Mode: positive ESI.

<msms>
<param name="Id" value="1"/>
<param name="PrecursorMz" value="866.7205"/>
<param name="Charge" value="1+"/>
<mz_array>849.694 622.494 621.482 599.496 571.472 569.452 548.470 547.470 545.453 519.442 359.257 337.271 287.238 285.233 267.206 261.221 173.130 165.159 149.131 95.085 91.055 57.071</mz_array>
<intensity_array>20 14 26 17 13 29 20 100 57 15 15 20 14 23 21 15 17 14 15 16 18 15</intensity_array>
<label>"C55H93O6+ loss of NH3" "C41H66O4+•" "C41H65O4+" "" "C37H63O4+" "C37H61O4+" "" "C35H63O4+" "C35H61O4+" "C33H59O4+" "C23H35O3+" "C21H37O3+" "C20H31O+" "" "" "C18H29O+" "" "" "" "C7H11+" "C7H7+" "C4H9+"</label>
</msms>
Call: The ion is C55H96NO6+. Class: Glycerolipids.

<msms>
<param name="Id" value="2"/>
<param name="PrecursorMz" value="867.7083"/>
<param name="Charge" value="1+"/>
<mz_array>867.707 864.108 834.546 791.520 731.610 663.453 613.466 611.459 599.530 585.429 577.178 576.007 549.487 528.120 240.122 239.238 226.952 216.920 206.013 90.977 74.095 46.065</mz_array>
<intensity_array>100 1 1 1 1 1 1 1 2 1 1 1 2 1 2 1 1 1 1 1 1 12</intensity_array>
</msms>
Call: No confident match or formula.

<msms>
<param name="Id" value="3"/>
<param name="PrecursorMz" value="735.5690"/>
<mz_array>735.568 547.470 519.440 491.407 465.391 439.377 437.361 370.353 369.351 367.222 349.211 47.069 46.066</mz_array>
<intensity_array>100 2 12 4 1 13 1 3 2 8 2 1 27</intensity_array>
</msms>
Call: Unassigned.

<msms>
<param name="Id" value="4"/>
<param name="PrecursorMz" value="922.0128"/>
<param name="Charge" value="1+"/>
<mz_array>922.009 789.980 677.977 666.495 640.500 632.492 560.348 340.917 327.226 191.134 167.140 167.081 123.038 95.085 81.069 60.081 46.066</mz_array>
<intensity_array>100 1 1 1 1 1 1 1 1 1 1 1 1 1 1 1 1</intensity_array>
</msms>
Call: No annotation.

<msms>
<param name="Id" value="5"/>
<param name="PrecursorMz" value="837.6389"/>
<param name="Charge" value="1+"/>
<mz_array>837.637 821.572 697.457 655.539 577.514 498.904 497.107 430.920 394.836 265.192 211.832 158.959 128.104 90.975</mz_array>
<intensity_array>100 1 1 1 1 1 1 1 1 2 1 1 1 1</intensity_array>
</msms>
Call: Not annotated.

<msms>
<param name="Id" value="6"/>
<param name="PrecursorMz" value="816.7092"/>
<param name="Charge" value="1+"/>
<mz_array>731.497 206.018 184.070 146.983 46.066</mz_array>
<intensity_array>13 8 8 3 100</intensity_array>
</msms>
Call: No annotation.

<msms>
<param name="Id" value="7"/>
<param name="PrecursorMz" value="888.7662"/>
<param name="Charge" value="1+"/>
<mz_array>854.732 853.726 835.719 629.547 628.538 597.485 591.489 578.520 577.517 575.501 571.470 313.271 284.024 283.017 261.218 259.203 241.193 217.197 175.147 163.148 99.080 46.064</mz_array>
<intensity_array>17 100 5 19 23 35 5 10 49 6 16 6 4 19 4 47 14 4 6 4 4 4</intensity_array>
<label>"" "C55H97O6+ loss of H2O + NH3" "C55H95O5+ loss of 2 H2O + NH3" "C41H73O4+" "C41H72O4+•" "" "" "" "C37H69O4+" "C37H67O4+" "C37H63O4+" "C19H37O3+" "" "" "" "C18H27O+" "C18H25+" "" "C13H19+" "" "C6H11O+" ""</label>
</msms>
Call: C55H102NO7+; most likely C55H98O7 as [M+NH4]+. No structure assigned. Class: Glycerolipids.

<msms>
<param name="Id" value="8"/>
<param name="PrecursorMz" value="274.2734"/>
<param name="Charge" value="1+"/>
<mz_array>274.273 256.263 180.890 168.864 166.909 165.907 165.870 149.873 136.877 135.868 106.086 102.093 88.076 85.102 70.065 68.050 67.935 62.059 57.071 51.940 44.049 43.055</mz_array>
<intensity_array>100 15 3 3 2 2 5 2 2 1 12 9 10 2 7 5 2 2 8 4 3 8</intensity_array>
<label>"precursor" "C16H34NO+ loss of H2O" "" "" "" "" "" "" "" "" "C4H12NO2+" "" "C4H10NO+" "C6H13+" "C4H8N+" "" "" "C2H8NO+" "C4H9+" "" "" ""</label>
</msms>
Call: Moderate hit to Lauryldiethanolamine, CCCCCCCCCCCCN(CCO)CCO; C16H35NO2 as [M+H]+. The formula is firmer than the structure. The spectrum does not place double bonds or branches. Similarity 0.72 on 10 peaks.

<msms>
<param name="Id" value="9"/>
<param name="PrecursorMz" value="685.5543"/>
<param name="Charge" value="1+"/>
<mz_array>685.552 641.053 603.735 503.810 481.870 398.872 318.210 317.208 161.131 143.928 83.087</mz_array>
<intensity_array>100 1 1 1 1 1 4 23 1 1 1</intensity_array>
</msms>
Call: No confident match or formula.

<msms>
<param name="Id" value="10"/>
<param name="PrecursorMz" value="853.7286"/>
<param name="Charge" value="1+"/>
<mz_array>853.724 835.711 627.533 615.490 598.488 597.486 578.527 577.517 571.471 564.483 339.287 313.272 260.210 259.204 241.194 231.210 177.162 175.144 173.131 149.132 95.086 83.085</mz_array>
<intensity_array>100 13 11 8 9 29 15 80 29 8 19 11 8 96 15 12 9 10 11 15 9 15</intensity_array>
<label>"precursor" "C55H95O5+ loss of H2O" "C41H71O4+" "" "" "C39H65O4+" "" "C37H69O4+" "C37H63O4+" "" "C21H39O3+" "C19H37O3+" "" "C18H27O+" "C18H25+" "C17H27+" "C13H21+" "" "" "C11H17+" "C7H11+" "C6H11+"</label>
</msms>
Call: C55H97O6+; most likely C55H96O6 as [M+H]+. No structure assigned. Class: Glycerolipids.

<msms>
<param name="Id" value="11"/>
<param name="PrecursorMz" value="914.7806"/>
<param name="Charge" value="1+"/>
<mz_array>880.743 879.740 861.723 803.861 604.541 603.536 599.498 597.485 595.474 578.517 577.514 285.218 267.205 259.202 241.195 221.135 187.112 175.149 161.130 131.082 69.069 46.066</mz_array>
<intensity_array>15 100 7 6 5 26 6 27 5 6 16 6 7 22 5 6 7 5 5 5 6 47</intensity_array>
<label>"" "C57H99O6+ loss of H2O + NH3" "" "" "" "C39H71O4+" "C39H67O4+" "C39H65O4+" "" "" "C37H69O4+" "" "" "" "C18H25+" "" "C13H15O+" "C13H19+" "" "" "C5H9+" ""</label>
</msms>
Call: The ion is C57H104NO7+. Class: Glycerolipids.

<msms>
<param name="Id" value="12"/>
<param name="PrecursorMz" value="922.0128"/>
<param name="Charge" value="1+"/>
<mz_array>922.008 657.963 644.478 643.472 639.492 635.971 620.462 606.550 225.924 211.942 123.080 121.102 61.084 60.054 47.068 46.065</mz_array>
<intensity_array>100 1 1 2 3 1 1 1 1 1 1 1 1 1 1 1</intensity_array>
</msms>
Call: Unknown.

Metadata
Sample origin: Homo sapiens
Acquired on: 6545 Q-TOF LC/MS
Title: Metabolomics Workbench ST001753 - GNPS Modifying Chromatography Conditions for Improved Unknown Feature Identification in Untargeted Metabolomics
